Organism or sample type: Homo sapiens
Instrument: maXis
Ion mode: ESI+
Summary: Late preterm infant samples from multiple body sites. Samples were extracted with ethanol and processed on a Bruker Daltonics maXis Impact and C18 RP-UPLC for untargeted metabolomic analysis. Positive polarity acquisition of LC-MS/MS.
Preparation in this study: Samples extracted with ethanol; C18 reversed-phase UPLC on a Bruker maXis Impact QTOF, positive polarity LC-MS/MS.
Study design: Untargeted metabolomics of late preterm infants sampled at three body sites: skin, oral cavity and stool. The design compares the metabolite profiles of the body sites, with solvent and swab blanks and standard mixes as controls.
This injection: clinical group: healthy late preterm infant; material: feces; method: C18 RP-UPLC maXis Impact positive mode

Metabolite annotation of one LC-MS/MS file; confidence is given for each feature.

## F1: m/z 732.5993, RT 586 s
peaks = {184.073: 9, 266.284: (11, "C18H36N+"), 267.288: 3, 268.263: (8, "C17H34NO+"), 284.295: (35, "C18H38NO+"), 285.297: 7, 286.274: 3, 302.305: (10, "C18H40NO2+"), 310.273: 2, 326.306: 3, 534.525: (21, "C35H68NO2+ (C6H14O7 lost)"), 535.528: 9, 552.536: (100, "C35H70NO3+ (C6H12O6 lost)"), 553.539: 40, 554.540: 8, 570.546: (62, "C35H72NO4+ (C6H10O5 lost)"), 571.549: 24, 572.554: 4}
Assignment: Ion C41H82NO9+, likely [M+H]+ of C41H81NO9; structure open. Estimated probability 0.99.

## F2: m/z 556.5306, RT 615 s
peaks = {97.101: 4, 240.268: (6, "C16H34N+"), 252.268: (43, "C17H34N+"), 253.271: 6, 268.264: (14, "C17H34NO+"), 270.280: (82, "C17H36NO+"), 271.282: 15, 284.293: (4, "C18H38NO+"), 288.292: (8, "C17H38NO2+"), 312.288: (9, "C19H38NO2+"), 502.498: (5, "C34H64NO+ (3 H2O lost)"), 520.510: (37, "C34H66NO2+ (2 H2O lost)"), 521.511: 15, 538.520: (100, "C34H68NO3+ (H2O lost)"), 539.522: 38, 540.525: 7, 553.442: 5, 556.531: (11, "C34H70NO4+ (precursor)")}
Assignment: Ion C34H70NO4+, likely [M+H]+ of C34H69NO4; structure open. Class: Sphingolipids. Estimated probability 0.99.

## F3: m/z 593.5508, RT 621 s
peaks = {83.086: (12, "C6H11+"), 95.086: (14, "C7H11+"), 97.101: (20, "C7H13+"), 111.117: (17, "C8H15+"), 121.101: (19, "C9H13+"), 135.117: (35, "C10H15+"), 139.112: (13, "C9H15O+"), 149.132: (30, "C11H17+"), 153.128: (11, "C10H17O+"), 163.148: (19, "C12H19+"), 177.165: (14, "C13H21+"), 191.180: (12, "C14H23+"), 247.242: (100, "C18H31+"), 248.245: 17, 265.253: (84, "C18H33O+"), 266.257: 19, 311.295: (77, "C20H39O2+"), 312.299: 16}
Assignment: Ion formula C38H73O4+; adduct and structure open. Estimated probability 0.99.

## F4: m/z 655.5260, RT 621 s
peaks = {106.050: (28, "C3H8NO3+"), 145.060: (63, "C5H9N2O3+"), 163.072: (15, "C5H11N2O4+"), 233.227: (26, "C17H29+"), 247.242: (18, "C18H31+"), 251.237: (48, "C17H31O+"), 252.241: 13, 265.253: (17, "C18H33O+"), 280.264: (66, "C18H34NO+"), 281.265: 18, 298.276: 14, 308.258: (100, "C19H34NO2+"), 309.262: 24, 311.295: (15, "C20H39O2+"), 326.268: (39, "C19H36NO3+"), 337.107: 15, 395.291: (43, "C22H39N2O4+"), 413.301: (30, "C22H41N2O5+")}
Assignment: Ion C37H71N2O7+, likely [M+H]+ of C37H70N2O7; structure open. Class: Carboxylic acids and derivatives. Estimated probability 0.98.
Structure candidates for C37H70N2O7 [M+H]+, most likely first: 49% CC(C)CCCCCCCCCCCC(=O)OC(CCCCCCCCCCCC(C)C)CC(=O)NCC(=O)NC(CO)C(=O)O | 5% NAGlySer 15:0/17:0, CCCCCCCCCCCCCCC(=O)OC(CCCCCCCC)CCCCCCCC(=O)NCC(=O)NC(CO)C(=O)O | 46% not listed

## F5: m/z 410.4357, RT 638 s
peaks = {81.071: (5, "C6H9+"), 158.154: (11, "C9H20NO+"), 163.147: (3, "C12H19+"), 186.184: (5, "C11H24NO+"), 242.252: 3, 275.274: 4, 408.417: 7, 410.436: (100, "C27H56NO+ (precursor)")}
Assignment: Ion formula C27H56NO+; adduct and structure open. Estimated probability 0.93.
Structure candidates for C27H55NO [M+H]+, most likely first: 16% N-octadecylnonanamide, CCCCCCCCCCCCCCCCCCNC(=O)CCCCCCCC | 9% 2-heptyl-3-methylnonadecanamide, CCCCCCCCCCCCCCCCC(C)C(CCCCCCC)C(N)=O | 3% 3-ethyl-N-octadecylheptanamide, CCCCCCCCCCCCCCCCCCNC(=O)CC(CC)CCCC | 72% not listed
